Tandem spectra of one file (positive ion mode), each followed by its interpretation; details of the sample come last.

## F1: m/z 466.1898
strong (>30%): 184.0159
medium (5-30%): 96.0806 [C6H10N+] 234.1262
weak (<5%): 54.0147 104.1299 128.9214 220.0725
Interpretation: Best structure, with high confidence: Cisapride, COc1cc(N)c(Cl)cc1C(=O)NC1CCN(CCCOc2ccc(F)cc2)CC1OC (C23H29ClFN3O4, [M+H]+).
Chance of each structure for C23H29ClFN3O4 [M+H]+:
- Cisapride, COc1cc(N)c(Cl)cc1C(=O)NC1CCN(CCCOc2ccc(F)cc2)CC1OC, p=0.94
- none of these, p=0.06

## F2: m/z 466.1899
strong (>30%): 184.0158
medium (5-30%): 234.1286 [C14H17FNO+]
weak (<5%): 92.0588 304.2598
Interpretation: Best structure, with high confidence: Cisapride, COc1cc(N)c(Cl)cc1C(=O)NC1CCN(CCCOc2ccc(F)cc2)CC1OC (C23H29ClFN3O4, [M+H]+). Likely class: Benzene and substituted derivatives.
Chance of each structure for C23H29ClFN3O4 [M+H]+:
- Cisapride, COc1cc(N)c(Cl)cc1C(=O)NC1CCN(CCCOc2ccc(F)cc2)CC1OC, p=0.90
- none of these, p=0.10

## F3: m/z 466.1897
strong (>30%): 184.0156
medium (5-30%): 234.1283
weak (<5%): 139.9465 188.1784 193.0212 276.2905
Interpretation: Best structure, with high confidence: Cisapride, COc1cc(N)c(Cl)cc1C(=O)NC1CCN(CCCOc2ccc(F)cc2)CC1OC (C23H29ClFN3O4, [M+H]+).
Chance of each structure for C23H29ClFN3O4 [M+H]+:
- Cisapride, COc1cc(N)c(Cl)cc1C(=O)NC1CCN(CCCOc2ccc(F)cc2)CC1OC, p=0.92
- none of these, p=0.08

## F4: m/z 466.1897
strong (>30%): 184.0156
medium (5-30%): 234.1290 [C14H17FNO+]
weak (<5%): 59.0021 96.0807 [C6H10N+] 220.0763 302.1273 380.1833 429.0920 445.8918
Interpretation: Best structure, with high confidence: Cisapride, COc1cc(N)c(Cl)cc1C(=O)NC1CCN(CCCOc2ccc(F)cc2)CC1OC (C23H29ClFN3O4, [M+H]+).
Chance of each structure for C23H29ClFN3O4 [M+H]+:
- Cisapride, COc1cc(N)c(Cl)cc1C(=O)NC1CCN(CCCOc2ccc(F)cc2)CC1OC, p=0.93
- none of these, p=0.07

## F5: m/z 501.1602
strong (>30%): 151.0308 [C9H8Cl+]
medium (5-30%): 115.0542 [C9H7+] 116.0620 [C9H8+•] 118.0650 148.0755 [C9H10NO+] 180.0573 [C10H11ClN+]
weak (<5%): 117.0573 120.0807 132.0808 [C9H10N+] 143.0604 147.0916 [C9H11N2+] 149.0834
Interpretation: Best structure, with high confidence: KN-93, COc1ccc(S(=O)(=O)N(CCO)c2ccccc2CN(C)CC=Cc2ccc(Cl)cc2)cc1 (C26H29ClN2O4S, [M+H]+). Likely class: Benzene and substituted derivatives.
Chance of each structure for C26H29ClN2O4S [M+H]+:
- KN-93, COc1ccc(S(=O)(=O)N(CCO)c2ccccc2CN(C)CC=Cc2ccc(Cl)cc2)cc1, p=0.97
- none of these, p=0.03

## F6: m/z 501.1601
strong (>30%): 151.0307 [C9H8Cl+]
medium (5-30%): 115.0542 [C9H7+] 116.0620 148.0755 [C9H10NO+] 180.0571 [C10H11ClN+]
weak (<5%): 118.0649 132.0806 [C9H10N+] 147.0914 149.0833 178.1100 179.1176
Interpretation: Best structure, with high confidence: KN-93, COc1ccc(S(=O)(=O)N(CCO)c2ccccc2CN(C)CC=Cc2ccc(Cl)cc2)cc1 (C26H29ClN2O4S, [M+H]+). Likely class: Benzene and substituted derivatives.
Chance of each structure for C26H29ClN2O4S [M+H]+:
- KN-93, COc1ccc(S(=O)(=O)N(CCO)c2ccccc2CN(C)CC=Cc2ccc(Cl)cc2)cc1, p=0.97
- none of these, p=0.03

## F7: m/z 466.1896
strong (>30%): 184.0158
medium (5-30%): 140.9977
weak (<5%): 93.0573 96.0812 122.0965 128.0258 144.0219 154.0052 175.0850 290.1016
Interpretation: Best structure, with high confidence: Cisapride, COc1cc(N)c(Cl)cc1C(=O)NC1CCN(CCCOc2ccc(F)cc2)CC1OC (C23H29ClFN3O4, [M+H]+).
Chance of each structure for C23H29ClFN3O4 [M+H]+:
- Cisapride, COc1cc(N)c(Cl)cc1C(=O)NC1CCN(CCCOc2ccc(F)cc2)CC1OC, p=1.00
- none of these, p=0.00

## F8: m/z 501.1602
strong (>30%): 151.0307 [C9H8Cl+]
medium (5-30%): 115.0540 [C9H7+] 116.0618 148.0755 [C9H10NO+] 180.0571 [C10H11ClN+]
weak (<5%): 132.0805 [C9H10N+] 147.0912 149.0836 160.0994 179.1174
Interpretation: Best structure, with high confidence: KN-93, COc1ccc(S(=O)(=O)N(CCO)c2ccccc2CN(C)CC=Cc2ccc(Cl)cc2)cc1 (C26H29ClN2O4S, [M+H]+).
Chance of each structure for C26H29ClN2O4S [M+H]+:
- KN-93, COc1ccc(S(=O)(=O)N(CCO)c2ccccc2CN(C)CC=Cc2ccc(Cl)cc2)cc1, p=0.97
- none of these, p=0.03
